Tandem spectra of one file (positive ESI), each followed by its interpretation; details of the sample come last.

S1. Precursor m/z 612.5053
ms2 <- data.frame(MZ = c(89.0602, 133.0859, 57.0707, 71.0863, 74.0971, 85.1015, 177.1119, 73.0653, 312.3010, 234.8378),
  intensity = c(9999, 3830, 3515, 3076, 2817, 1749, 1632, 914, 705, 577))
Composition C32H70NO9+; not identified further. Likely class: Organooxygen compounds. Confidence 1.00. Elutes at 347 s.
Peak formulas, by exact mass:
- 57.0707 C4H9+
- 71.0863 C5H11+
- 73.0653 C4H9O+
- 85.1015 C6H13+

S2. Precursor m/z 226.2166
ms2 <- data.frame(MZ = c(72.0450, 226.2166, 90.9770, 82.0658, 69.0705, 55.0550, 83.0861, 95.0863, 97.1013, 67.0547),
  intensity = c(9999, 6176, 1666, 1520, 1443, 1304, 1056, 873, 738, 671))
Likely formula C14H27NO ([M+H]+, ion C14H28NO+). Confidence 0.95. Elutes at 330 s.
Peak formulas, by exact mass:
- 55.0550 C4H7+
- 67.0547 C5H7+
- 69.0705 C5H9+
- 72.0450 C3H6NO+
- 82.0658 C5H8N+
- 83.0861 C6H11+
- 95.0863 C7H11+
- 97.1013 C7H13+
- 226.2166 C14H28NO+ (precursor)
Chance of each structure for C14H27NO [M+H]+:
- CCCCCCCCCCCC=CC=NO (in silico) 0.21
- other 0.79

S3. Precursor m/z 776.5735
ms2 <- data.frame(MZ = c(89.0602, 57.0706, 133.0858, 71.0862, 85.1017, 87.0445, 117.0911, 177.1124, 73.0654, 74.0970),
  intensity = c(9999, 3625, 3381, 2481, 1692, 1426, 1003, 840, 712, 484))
Likely formula C38H78O14 ([M+NH4]+, ion C38H82NO14+). Likely class: Organooxygen compounds. Confidence 0.91. Elutes at 315 s.
Peak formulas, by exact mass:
- 57.0706 C4H9+
- 71.0862 C5H11+
- 73.0654 C4H9O+
- 85.1017 C6H13+
- 87.0445 C4H7O2+
- 89.0602 C4H9O2+
- 117.0911 C6H13O2+
- 133.0858 C6H13O3+
- 177.1124 C8H17O4+
Chance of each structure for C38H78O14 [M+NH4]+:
- CCCCCCCCCCCCOCCOCCOCCOCCOCCOCCOCCOCCOCCOCCOCCOCCOCCO 0.47
- other 0.53

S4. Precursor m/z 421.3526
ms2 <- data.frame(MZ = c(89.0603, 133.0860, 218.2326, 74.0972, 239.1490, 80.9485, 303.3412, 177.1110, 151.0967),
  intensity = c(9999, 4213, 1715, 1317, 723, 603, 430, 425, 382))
Composition C23H49O6+; not identified further. This ion alone may not settle the call. Confidence 0.90. Elutes at 327 s.
Peak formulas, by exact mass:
- 239.1490 C10H23O6+

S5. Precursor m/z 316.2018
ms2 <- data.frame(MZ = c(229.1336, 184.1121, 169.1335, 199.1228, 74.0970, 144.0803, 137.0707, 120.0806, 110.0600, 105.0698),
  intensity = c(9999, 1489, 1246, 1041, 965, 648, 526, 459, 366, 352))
Formula only (level 4): C18H25N3O2, [M+H]+. Elutes at 196 s.
Peak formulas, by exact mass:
- 74.0970 C4H12N+
- 120.0806 C8H10N+
- 137.0707 C7H9N2O+
- 144.0803 C10H10N+
- 169.1335 C9H17N2O+
- 184.1121 C13H14N+
- 199.1228 C13H15N2+
- 229.1336 C14H17N2O+ (C4H9NO lost)

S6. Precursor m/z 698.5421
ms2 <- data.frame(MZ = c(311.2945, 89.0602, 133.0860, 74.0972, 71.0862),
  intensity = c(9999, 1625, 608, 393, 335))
Likely formula C36H72O11 ([M+NH4]+, ion C36H76NO11+). Likely class: Fatty Acyls. Confidence 0.96. Elutes at 347 s.
Peak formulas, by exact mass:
- 89.0602 C4H9O2+
- 133.0860 C6H13O3+
- 311.2945 C20H39O2+
Chance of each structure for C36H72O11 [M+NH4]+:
- CCCCCCCCCCCCCCCCCC(=O)OCCOCCOCCOCCOCCOCCOCCOCCOCCO 0.49
- other 0.51

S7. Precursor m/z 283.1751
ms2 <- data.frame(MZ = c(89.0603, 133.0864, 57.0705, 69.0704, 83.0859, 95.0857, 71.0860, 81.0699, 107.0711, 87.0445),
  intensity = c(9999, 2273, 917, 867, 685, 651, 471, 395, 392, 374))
Composition C12H27O7+; not identified further. Possibly formed in the source. Confidence 1.00. Elutes at 326 s.
Peak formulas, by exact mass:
- 57.0705 C4H9+
- 69.0704 C5H9+
- 71.0860 C5H11+
- 83.0859 C6H11+
- 89.0603 C4H9O2+
- 95.0857 C7H11+
- 133.0864 C6H13O3+

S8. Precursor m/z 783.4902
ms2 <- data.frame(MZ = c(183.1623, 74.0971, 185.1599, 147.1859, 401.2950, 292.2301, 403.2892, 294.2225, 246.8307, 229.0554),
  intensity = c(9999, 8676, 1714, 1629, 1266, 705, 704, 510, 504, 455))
No annotation. Elutes at 192 s.

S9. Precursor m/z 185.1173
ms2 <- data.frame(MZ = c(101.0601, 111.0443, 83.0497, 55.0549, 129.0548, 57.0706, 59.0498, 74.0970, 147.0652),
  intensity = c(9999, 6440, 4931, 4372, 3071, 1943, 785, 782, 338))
Composition C10H17O3+; not identified further. Likely class: Fatty Acyls. Confidence 1.00. Elutes at 310 s.
Peak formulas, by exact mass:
- 55.0549 C4H7+
- 57.0706 C4H9+
- 59.0498 C3H7O+
- 83.0497 C5H7O+
- 101.0601 C5H9O2+ (C5H8O lost)
- 111.0443 C6H7O2+ (C4H10O lost)
- 129.0548 C6H9O3+ (C4H8 lost)

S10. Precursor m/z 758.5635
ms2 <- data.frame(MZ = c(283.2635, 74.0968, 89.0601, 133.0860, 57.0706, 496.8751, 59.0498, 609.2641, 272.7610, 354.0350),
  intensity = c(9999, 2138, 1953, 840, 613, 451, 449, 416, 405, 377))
Composition C38H80NO13+; not identified further. Confidence 0.98. Elutes at 337 s.
Peak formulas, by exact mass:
- 57.0706 C4H9+
- 59.0498 C3H7O+
- 89.0601 C4H9O2+
- 133.0860 C6H13O3+
- 283.2635 C18H35O2+

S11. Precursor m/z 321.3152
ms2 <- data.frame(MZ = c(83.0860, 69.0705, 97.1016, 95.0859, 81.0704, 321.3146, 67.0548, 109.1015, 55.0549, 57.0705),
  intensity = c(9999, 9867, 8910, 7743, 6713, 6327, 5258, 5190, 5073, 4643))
Composition C22H41O+; not identified further. Likely class: Fatty Acyls. Confidence 1.00. Elutes at 366 s.
Peak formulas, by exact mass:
- 55.0549 C4H7+
- 57.0705 C4H9+
- 67.0548 C5H7+
- 69.0705 C5H9+
- 81.0704 C6H9+
- 83.0860 C6H11+
- 95.0859 C7H11+
- 97.1016 C7H13+
- 109.1015 C8H13+
- 321.3146 C22H41O+ (precursor)

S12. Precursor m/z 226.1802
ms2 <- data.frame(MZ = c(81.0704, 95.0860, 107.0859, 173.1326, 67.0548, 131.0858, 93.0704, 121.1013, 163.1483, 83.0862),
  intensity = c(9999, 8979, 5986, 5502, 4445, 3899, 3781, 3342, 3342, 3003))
Composition C13H24NO2+; not identified further. Confidence 1.00. Elutes at 338 s.
Peak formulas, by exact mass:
- 67.0548 C5H7+
- 81.0704 C6H9+
- 83.0862 C6H11+
- 93.0704 C7H9+
- 95.0860 C7H11+
- 107.0859 C8H11+
- 121.1013 C9H13+
- 131.0858 C10H11+ (C3H13NO2 lost)
- 163.1483 C12H19+ (CH5NO2 lost)
- 173.1326 C13H17+ (2 H2O + NH3 lost)

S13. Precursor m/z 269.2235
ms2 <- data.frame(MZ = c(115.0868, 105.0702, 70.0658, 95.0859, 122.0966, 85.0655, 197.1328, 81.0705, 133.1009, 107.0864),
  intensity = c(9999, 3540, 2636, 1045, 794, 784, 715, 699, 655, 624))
Tentative composition C15H29N2O2+. Confidence 0.66. Elutes at 241 s.
Peak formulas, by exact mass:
- 70.0658 C4H8N+
- 81.0705 C6H9+
- 85.0655 C5H9O+
- 95.0859 C7H11+
- 105.0702 C8H9+
- 107.0864 C8H11+
- 115.0868 C5H11N2O+
- 122.0966 C8H12N+
- 133.1009 C10H13+

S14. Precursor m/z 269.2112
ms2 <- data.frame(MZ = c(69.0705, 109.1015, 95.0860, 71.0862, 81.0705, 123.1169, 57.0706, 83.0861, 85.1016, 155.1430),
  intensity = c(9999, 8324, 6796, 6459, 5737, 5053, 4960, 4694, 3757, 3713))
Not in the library, but it fragments like FA 16:1 offset by +13.9793 = +O -H2. (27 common, 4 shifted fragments) So [M+H]+ of C16H28O3. Reads as CH2 oxidized to a carbonyl. The scaffold is a hypothesis. Elutes at 309 s.
Peak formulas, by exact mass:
- 57.0706 C4H9+
- 69.0705 C5H9+
- 71.0862 C5H11+
- 81.0705 C6H9+
- 83.0861 C6H11+
- 85.1016 C6H13+
- 95.0860 C7H11+
- 109.1015 C8H13+
- 123.1169 C9H15+

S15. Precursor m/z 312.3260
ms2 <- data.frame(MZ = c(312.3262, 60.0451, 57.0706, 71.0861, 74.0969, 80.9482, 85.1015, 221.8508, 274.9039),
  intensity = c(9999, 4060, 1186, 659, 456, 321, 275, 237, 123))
Likely formula C20H41NO ([M+H]+, ion C20H42NO+). Confidence 0.98. Elutes at 365 s.
Peak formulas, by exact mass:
- 57.0706 C4H9+
- 60.0451 C2H6NO+
- 71.0861 C5H11+
- 74.0969 C4H12N+
- 85.1015 C6H13+
- 312.3262 C20H42NO+ (precursor)
Chance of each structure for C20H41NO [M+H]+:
- N-octadecylacetamide, CCCCCCCCCCCCCCCCCCNC(C)=O 0.46
- other 0.54

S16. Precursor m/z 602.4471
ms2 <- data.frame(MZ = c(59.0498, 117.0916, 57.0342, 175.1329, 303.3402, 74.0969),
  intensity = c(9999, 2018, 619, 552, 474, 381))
Likely formula C29H60O11 ([M+NH4]+, ion C29H64NO11+). Likely class: Organooxygen compounds. Confidence 0.92. Elutes at 229 s.
Peak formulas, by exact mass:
- 57.0342 C3H5O+
- 59.0498 C3H7O+
- 117.0916 C6H13O2+
- 175.1329 C9H19O3+
Chance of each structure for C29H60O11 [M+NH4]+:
- CC(O)COC(C)COC(C)COC(C)COC(C)COC(C)COC(C)COC(C)COC(C)COCCO (in silico) 0.13
- CC(CO)OCC(C)OCC(C)OCC(C)OCC(C)OCC(C)OCC(C)OCC(C)OCC(C)OCCO (in silico) 0.09
- CCOCC(O)COC(C)COC(C)COC(C)COC(C)COC(C)COC(C)COC(C)COC(C)CO 0.04
- other 0.74

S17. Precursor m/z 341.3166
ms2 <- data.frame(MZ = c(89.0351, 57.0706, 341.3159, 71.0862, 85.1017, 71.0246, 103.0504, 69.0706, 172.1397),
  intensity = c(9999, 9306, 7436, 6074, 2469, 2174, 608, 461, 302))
Likely formula C20H40N2O2 ([M+H]+, ion C20H41N2O2+). Confidence 0.95. Elutes at 343 s.
Peak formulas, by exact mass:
- 57.0706 C4H9+
- 69.0706 C5H9+
- 71.0246 C2H3N2O+
- 71.0862 C5H11+
- 85.1017 C6H13+
- 89.0351 C2H5N2O2+
- 103.0504 C3H7N2O2+
- 341.3159 C20H41N2O2+ (precursor)

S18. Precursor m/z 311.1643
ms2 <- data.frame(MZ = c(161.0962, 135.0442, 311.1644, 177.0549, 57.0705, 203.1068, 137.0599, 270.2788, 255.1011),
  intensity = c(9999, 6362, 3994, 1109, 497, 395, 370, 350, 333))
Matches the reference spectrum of Avobenzone. Formula C20H22O3, ion [M+H]+, structure c1cc(C(=O)CC(=O)c2ccc(OC)cc2)ccc1C(C)(C)C. Regioisomers cannot be ruled out by MS2. Belongs to Phenylpropanoids and polyketides / Linear 1,3-diarylpropanoids. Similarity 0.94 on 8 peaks. Elutes at 329 s.
Peak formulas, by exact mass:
- 135.0442 C8H7O2+ methylenedioxybenzyl or methoxybenzoyl
- 161.0962 C11H13O+ (piece *C(=O)c1ccc(C(C)(C)C)cc1)
- 177.0549 C10H9O3+ (piece *C(=O)CC(=O)c1ccc(OC)cc1)
- 203.1068 C13H15O2+ (piece *C(=O)CC(=O)c1ccc(C(C)(C)C)cc1)
- 255.1011 C16H15O3+ (piece *c1ccc(C(=O)CC(=O)c2ccc(OC)cc2)cc1)
- 311.1644 C20H23O3+ (precursor)

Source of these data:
Organism or sample type: Bacillus subtilis
Treatment: sulfamethoxazole
Project: ChemProp2-Xenobiotic Metabolism
